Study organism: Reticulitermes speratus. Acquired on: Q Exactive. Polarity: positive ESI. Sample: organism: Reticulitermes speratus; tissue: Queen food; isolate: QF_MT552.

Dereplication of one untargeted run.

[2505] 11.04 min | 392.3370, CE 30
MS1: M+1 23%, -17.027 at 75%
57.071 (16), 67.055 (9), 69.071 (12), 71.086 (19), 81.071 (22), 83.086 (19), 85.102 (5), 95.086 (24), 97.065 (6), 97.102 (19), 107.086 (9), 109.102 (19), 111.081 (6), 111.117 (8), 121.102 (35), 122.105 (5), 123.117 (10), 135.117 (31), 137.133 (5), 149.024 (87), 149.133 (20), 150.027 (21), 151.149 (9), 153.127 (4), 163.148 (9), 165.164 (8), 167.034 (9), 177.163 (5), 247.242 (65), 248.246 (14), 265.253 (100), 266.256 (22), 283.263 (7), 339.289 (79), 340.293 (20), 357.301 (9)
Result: Lipid MG 18:0;O (C21H42O5, [M+NH4]+); chains and positions are not fixed.
Peak formulas, by exact mass: 57.071 = C4H9+; 67.055 = C5H7+; 69.071 = C5H9+; 71.086 = C5H11+; 81.071 = C6H9+; 83.086 = C6H11+; 85.102 = C6H13+; 95.086 = C7H11+; 97.065 = C6H9O+; 97.102 = C7H13+; 107.086 = C8H11+; 109.102 = C8H13+; 111.081 = C7H11O+; 111.117 = C8H15+; 121.102 = C9H13+; 123.117 = C9H15+; 135.117 = C10H15+; 137.133 = C10H17+; 149.133 = C11H17+; 151.149 = C11H19+; 153.127 = C10H17O+; 163.148 = C12H19+; 165.164 = C12H21+; 177.163 = C13H21+; 247.242 = C18H31+ loss of C3H15NO5; 265.253 = C18H33O+ loss of C3H13NO4; 283.263 = C18H35O2+ loss of C3H11NO3; 339.289 = C21H39O3+ loss of 2 H2O + NH3; 357.301 = C21H41O4+ loss of H2O + NH3

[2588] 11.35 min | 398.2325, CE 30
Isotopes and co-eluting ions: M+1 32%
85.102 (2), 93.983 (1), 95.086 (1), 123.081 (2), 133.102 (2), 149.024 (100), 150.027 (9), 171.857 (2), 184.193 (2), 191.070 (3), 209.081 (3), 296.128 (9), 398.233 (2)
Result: Ion formula C24H32NO4+; adduct and structure open. Likely class: Benzene and substituted derivatives.
Peak formulas, by exact mass: 149.024 = C8H5O3+; 296.128 = C18H18NO3+ loss of C6H14O; 398.233 = C24H32NO4+ precursor

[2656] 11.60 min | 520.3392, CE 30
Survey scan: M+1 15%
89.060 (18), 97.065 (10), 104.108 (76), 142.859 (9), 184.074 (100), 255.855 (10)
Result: LPC 18:2, C26H50NO7P, [M+H]+; lysophosphatidylcholine by its class-specific fragments.
Peak formulas, by exact mass: 97.065 = C6H9O+; 104.108 = C5H14NO+; 184.074 = C5H15NO4P+
